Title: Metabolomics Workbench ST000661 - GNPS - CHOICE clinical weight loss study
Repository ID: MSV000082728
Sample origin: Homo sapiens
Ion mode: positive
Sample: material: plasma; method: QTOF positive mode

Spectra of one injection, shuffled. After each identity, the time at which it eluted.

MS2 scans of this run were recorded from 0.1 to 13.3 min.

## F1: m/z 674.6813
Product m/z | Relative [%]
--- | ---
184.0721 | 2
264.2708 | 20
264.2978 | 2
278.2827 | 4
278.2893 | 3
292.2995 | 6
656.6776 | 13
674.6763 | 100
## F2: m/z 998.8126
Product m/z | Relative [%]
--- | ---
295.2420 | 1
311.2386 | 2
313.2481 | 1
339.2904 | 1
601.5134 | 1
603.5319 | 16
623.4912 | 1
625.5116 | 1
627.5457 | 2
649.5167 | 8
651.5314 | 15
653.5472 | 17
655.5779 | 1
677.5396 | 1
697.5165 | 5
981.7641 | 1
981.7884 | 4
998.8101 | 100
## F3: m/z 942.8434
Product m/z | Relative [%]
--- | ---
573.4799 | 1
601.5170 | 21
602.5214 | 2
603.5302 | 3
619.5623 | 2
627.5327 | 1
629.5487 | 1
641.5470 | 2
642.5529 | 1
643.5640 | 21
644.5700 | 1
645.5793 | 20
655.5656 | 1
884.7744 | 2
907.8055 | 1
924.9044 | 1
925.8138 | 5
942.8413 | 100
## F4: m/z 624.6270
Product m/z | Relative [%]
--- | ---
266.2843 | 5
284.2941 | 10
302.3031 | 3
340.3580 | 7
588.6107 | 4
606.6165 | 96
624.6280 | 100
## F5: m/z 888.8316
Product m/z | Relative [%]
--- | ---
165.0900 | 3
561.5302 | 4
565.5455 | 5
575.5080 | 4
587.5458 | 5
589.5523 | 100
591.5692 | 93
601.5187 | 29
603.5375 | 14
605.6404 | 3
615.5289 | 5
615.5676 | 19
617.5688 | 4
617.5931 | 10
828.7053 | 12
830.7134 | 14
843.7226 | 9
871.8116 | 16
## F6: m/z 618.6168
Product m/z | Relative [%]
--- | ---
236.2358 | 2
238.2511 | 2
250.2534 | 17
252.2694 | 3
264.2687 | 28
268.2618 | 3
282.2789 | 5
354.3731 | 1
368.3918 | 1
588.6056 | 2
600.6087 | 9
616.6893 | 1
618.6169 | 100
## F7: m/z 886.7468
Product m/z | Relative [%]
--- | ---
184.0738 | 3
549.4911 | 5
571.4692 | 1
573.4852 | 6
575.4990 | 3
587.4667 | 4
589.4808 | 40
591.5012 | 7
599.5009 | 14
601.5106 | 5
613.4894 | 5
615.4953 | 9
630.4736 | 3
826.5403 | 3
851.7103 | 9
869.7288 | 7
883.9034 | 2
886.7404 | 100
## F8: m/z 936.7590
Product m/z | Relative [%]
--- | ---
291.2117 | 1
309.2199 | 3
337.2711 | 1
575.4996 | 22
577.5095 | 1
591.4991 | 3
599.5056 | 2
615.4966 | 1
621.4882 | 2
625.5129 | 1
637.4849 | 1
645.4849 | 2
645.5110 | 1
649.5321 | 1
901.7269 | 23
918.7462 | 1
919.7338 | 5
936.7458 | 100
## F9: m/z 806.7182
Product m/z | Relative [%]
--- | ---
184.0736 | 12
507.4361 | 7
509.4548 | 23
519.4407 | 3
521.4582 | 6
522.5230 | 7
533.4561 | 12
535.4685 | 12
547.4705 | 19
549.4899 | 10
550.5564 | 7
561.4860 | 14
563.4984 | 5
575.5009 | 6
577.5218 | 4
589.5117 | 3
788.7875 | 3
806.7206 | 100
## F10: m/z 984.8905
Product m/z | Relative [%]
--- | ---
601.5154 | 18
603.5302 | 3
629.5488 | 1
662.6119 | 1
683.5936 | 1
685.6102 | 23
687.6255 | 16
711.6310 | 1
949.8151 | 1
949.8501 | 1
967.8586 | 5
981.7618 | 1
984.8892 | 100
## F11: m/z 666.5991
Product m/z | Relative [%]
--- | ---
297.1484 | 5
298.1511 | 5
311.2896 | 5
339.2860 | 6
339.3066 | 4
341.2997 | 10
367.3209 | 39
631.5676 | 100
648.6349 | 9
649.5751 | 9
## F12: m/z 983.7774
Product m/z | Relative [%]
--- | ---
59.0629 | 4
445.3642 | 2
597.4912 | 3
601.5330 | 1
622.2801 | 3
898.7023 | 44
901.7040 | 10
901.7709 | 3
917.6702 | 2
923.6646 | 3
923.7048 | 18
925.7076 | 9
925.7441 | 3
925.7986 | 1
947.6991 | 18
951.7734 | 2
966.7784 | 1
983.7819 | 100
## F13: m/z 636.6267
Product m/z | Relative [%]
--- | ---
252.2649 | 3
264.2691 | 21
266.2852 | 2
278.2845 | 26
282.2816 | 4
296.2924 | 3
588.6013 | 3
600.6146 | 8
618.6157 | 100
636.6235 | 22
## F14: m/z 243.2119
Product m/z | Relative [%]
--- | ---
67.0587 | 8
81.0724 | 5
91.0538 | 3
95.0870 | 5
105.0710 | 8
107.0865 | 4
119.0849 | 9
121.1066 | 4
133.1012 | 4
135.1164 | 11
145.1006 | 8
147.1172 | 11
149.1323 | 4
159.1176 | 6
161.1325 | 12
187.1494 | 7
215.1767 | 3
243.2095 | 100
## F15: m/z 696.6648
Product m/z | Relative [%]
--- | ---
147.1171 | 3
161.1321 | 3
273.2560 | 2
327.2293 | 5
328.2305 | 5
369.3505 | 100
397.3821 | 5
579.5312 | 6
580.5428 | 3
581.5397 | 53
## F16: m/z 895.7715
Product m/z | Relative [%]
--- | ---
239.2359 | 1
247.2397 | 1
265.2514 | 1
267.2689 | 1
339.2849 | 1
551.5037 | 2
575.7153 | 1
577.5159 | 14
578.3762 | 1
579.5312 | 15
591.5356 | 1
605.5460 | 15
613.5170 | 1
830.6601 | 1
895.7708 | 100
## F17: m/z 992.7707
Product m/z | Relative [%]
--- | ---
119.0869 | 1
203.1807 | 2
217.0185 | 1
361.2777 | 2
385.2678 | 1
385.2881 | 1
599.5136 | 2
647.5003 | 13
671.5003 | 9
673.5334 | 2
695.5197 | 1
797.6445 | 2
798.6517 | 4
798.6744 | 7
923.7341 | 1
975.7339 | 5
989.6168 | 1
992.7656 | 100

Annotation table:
F1 (674.6813): Fragments are those of a ceramide. Mass fits Cer 45:1;O2, C45H89NO3, as [M+H-H2O]+. Eluted at 9.4 min.
Annotated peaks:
- 278.2827 C19H36N+
- 292.2995 C20H38N+
- 674.6763 C45H88NO2+ (precursor)
F2 (998.8126): [M+NH4]+ of TG 62:11, C65H104O6 (rule-based lipid annotation). Eluted at 10.3 min.
Annotated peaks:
- 295.2420 C22H31+
- 311.2386 C22H31O+
- 339.2904 C21H39O3+
- 603.5319 C39H71O4+
- 649.5167 C43H69O4+
- 651.5314 C43H71O4+
- 653.5472 C43H73O4+
- 655.5779 C47H75O+
- 697.5165 C47H69O4+
- 981.7884 C65H105O6+ (NH3 lost)
- 998.8101 C65H108NO6+ (precursor)
F3 (942.8434): Level 4: C60H112NO6+. Eluted at 10.8 min.
Annotated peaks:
- 601.5170 C39H69O4+
- 627.5327 C41H71O4+
- 629.5487 C41H73O4+
- 641.5470 C42H73O4+
- 643.5640 C42H75O4+
- 645.5793 C42H77O4+
- 655.5656 C43H75O4+
- 884.7744 C56H102NO6+ (C4H10 lost)
- 942.8413 C60H112NO6+ (precursor)
F4 (624.6270): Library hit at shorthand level: Cer 40:0;O2 | C40H81NO3 | [M+H]+. Only the total of carbons and double bonds is known. Eluted at 8.6 min.
Annotated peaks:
- 266.2843 C18H36N+
- 284.2941 C18H38NO+
- 340.3580 C22H46NO+
- 588.6107 C40H78NO+ (2 H2O lost)
- 606.6165 C40H80NO2+ (H2O lost)
- 624.6280 C40H82NO3+ (precursor)
F5 (888.8316): Ion formula probably C57H110NO5+. Eluted at 11.0 min.
Annotated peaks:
- 589.5523 C39H73O3+
- 591.5692 C39H75O3+
- 603.5375 C39H71O4+
- 615.5676 C41H75O3+
- 871.8116 C57H107O5+ (NH3 lost)
F6 (618.6168): Lipid: Cer 41:1;O2 (C41H81NO3, [M+H-H2O]+). Eluted at 8.7 min.
Annotated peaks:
- 250.2534 C17H32N+
- 252.2694 C17H34N+
- 264.2687 C18H34N+
- 282.2789 C18H36NO+
- 354.3731 C23H48NO+
- 588.6056 C40H78NO+ (CH2O lost)
- 600.6087 C41H78NO+ (H2O lost)
- 618.6169 C41H80NO2+ (precursor)
F7 (886.7468): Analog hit: TG 51:4 | [M+NH4]+ | delta +27.9949 | +CO. Ion C55H100NO7+, neutral C55H96O7. The scaffold is a hypothesis. Eluted at 9.1 min.
Annotated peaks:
- 549.4911 C38H63NO+•
- 571.4692 C37H63O4+
- 573.4852 C37H65O4+
- 589.4808 C37H65O5+
- 591.5012 C37H67O5+
- 599.5009 C39H67O4+
- 615.4953 C39H67O5+
- 886.7404 C55H100NO7+ (precursor)
F8 (936.7590): The ion is C57H103NNaO7+. This ion alone may not settle the call. Estimated probability 0.96. Eluted at 9.1 min.
Annotated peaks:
- 291.2117 C22H27+
- 575.4996 C35H68NaO4+
- 599.5056 C39H67O4+
- 621.4882 C39H66NaO4+
- 645.5110 C40H69O6+
- 919.7338 C57H100NaO7+ (NH3 lost)
F9 (806.7182): Precursor ion composition C50H96NO6+; no structure assigned. Eluted at 10.0 min.
Annotated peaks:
- 184.0736 C9H12O4+•
- 509.4548 C32H61O4+
- 519.4407 C33H59O4+
- 521.4582 C33H61O4+
- 522.5230 C34H68NO2+
- 533.4561 C34H61O4+
- 547.4705 C35H63O4+
- 549.4899 C35H65O4+
- 550.5564 C36H72NO2+
- 561.4860 C36H65O4+
- 575.5009 C37H67O4+
- 577.5218 C37H69O4+
- 806.7206 C50H96NO6+ (precursor)
F10 (984.8905): The ion is C63H118NO6+. Likely class: Glycerolipids. Estimated probability 0.99. Eluted at 11.1 min.
Annotated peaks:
- 683.5936 C45H79O4+
- 685.6102 C45H81O4+
- 687.6255 C45H83O4+
- 984.8892 C63H118NO6+ (precursor)
F11 (666.5991): C41H80NO5+; most likely C41H76O5 as [M+NH4]+. No structure assigned. Likely class: Glycerolipids. Eluted at 8.5 min.
Annotated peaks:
- 339.3066 C25H39+
- 367.3209 C23H43O3+
- 631.5676 C41H75O4+ (H2O + NH3 lost)
- 649.5751 C41H77O5+ (NH3 lost)
F12 (983.7774): The ion is C63H103N2O6+. This ion alone may not settle the call. Estimated probability 0.94. Eluted at 9.8 min.
Annotated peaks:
- 445.3642 C24H49N2O5+
- 901.7709 C59H101N2O4+ (C4H2O2 lost)
- 923.7048 C60H93NO6+•
- 925.7076 C59H93N2O6+ (C4H10 lost)
- 925.7441 C60H97N2O5+ (C3H6O lost)
- 983.7819 C63H103N2O6+ (precursor)
F13 (636.6267): C41H82NO3+; most likely C41H81NO3 as [M+H]+. No structure assigned. Estimated probability 0.99. Eluted at 8.6 min.
Annotated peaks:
- 264.2691 C18H34N+
- 278.2845 C19H36N+
- 618.6157 C41H80NO2+ (H2O lost)
- 636.6235 C41H82NO3+ (precursor)
F14 (243.2119): The ion is C18H27+. Estimated probability 1.00. Eluted at 10.7 min.
Annotated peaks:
- 91.0538 C7H7+
- 107.0865 C8H11+
- 119.0849 C9H11+
- 133.1012 C10H13+
- 135.1164 C10H15+
- 145.1006 C11H13+ (C7H14 lost)
- 147.1172 C11H15+ (C7H12 lost)
- 149.1323 C11H17+ (C7H10 lost)
- 159.1176 C12H15+ (C6H12 lost)
- 161.1325 C12H17+ (C6H10 lost)
- 243.2095 C18H27+ (precursor)
F15 (696.6648): cholesteryl ester; CE 20:1; C47H82O2; [M+NH4]+. Double-bond position and branching are not determined. Eluted at 11.3 min.
Annotated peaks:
- 369.3505 C27H45+
- 397.3821 C29H49+
F16 (895.7715): C56H104NaO6+; most likely C56H104O6 as [M+Na]+. No structure assigned. Likely class: Glycerolipids. Eluted at 10.8 min.
Annotated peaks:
- 239.2359 C16H31O+
- 267.2689 C18H35O+
- 579.5312 C35H72NaO4+
- 605.5460 C37H74NaO4+
- 895.7708 C56H104NaO6+ (precursor)
F17 (992.7707): The ion is C65H102NO6+. Likely class: Glycerolipids. Eluted at 9.9 min.
Annotated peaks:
- 361.2777 C26H35N+•
- 385.2881 C29H37+
- 647.5003 C43H67O4+
- 671.5003 C45H67O4+
- 673.5334 C49H69O+
- 797.6445 C54H85O4+
- 798.6744 C54H88NO3+
- 992.7656 C65H102NO6+ (precursor)
